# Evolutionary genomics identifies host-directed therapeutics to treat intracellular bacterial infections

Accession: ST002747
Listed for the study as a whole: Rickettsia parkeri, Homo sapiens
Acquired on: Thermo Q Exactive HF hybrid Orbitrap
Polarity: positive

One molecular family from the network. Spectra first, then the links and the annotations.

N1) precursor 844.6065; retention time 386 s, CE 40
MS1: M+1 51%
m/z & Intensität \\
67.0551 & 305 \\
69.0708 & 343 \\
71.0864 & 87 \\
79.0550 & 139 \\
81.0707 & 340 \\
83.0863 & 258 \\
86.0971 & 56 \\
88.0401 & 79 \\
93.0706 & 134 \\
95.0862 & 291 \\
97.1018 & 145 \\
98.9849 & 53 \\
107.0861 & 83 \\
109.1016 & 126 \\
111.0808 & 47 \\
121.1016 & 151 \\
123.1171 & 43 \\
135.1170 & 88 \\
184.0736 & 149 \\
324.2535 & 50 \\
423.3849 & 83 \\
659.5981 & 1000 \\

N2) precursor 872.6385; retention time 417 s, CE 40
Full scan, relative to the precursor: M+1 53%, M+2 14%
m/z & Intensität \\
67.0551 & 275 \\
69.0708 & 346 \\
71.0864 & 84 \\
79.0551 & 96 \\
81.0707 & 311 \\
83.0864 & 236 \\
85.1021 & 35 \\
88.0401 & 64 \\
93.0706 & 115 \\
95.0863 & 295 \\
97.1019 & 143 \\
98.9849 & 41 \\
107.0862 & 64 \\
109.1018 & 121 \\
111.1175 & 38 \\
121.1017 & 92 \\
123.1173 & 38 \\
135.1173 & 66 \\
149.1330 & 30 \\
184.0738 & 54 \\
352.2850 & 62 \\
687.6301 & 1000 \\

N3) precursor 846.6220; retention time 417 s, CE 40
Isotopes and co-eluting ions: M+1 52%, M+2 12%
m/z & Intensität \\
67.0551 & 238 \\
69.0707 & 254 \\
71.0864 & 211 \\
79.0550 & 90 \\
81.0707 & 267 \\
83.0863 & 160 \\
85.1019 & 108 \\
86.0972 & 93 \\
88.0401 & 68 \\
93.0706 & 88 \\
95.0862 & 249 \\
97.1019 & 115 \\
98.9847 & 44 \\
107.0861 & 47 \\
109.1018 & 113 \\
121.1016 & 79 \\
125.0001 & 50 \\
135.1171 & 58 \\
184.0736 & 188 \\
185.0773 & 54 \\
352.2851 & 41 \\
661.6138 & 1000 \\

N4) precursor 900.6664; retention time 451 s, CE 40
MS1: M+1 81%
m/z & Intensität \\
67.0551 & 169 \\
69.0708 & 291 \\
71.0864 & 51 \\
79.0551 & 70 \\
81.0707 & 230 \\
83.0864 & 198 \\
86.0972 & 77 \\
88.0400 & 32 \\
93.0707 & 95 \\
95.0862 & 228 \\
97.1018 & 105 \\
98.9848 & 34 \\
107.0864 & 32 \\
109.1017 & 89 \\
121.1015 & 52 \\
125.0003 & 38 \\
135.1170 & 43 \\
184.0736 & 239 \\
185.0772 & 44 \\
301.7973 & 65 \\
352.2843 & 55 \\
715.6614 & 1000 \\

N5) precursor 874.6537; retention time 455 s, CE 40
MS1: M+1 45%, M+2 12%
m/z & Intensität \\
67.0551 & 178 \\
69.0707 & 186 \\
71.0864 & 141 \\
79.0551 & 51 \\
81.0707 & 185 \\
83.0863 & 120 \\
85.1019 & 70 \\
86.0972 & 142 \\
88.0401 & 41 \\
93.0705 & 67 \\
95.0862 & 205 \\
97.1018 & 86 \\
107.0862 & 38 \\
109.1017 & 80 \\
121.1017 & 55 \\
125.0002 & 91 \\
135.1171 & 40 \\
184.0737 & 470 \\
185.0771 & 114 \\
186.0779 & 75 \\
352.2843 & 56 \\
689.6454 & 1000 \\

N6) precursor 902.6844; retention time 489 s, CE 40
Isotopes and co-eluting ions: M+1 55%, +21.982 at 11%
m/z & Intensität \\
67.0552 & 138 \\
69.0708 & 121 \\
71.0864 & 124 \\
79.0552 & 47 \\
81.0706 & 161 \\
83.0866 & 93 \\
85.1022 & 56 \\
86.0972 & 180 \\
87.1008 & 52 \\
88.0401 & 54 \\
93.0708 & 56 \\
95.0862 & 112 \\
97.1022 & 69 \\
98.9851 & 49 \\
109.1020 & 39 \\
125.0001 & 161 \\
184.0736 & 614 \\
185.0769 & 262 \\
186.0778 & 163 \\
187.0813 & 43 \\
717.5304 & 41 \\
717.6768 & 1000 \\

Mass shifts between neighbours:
N5 to N6: +28.0307, +C2H4
N3 to N5: +28.0317, +C2H4
N5 to N4: +26.0127, +C2H2
N1 to N3: +2.0155, +H2
N3 to N2: +26.0165, +C2H2

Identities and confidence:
N6: Level 3: PS 44:1 | C50H96NO10P | [M+H]+. Only the total of carbons and double bonds is known.
N5: Level 3: PS 42:1 | C48H92NO10P | [M+H]+. Sum composition; the individual chains are not resolved.
N3: Fragments: 95.0862 C7H11+, 81.0707 C6H9+, 69.0707 C5H9+. Fragments are those of a phosphatidylserine. Mass fits PS 40:1, C46H88NO10P, as [M+H]+.
N4: Level 3: PS 44:2 | C50H94NO10P | [M+H]+.
N1: Fragments are those of a phosphatidylserine. Mass fits PS 40:2, C46H86NO10P, as [M+H]+.
N2: [M+H]+ of PS 42:2, C48H90NO10P (rule-based lipid annotation).
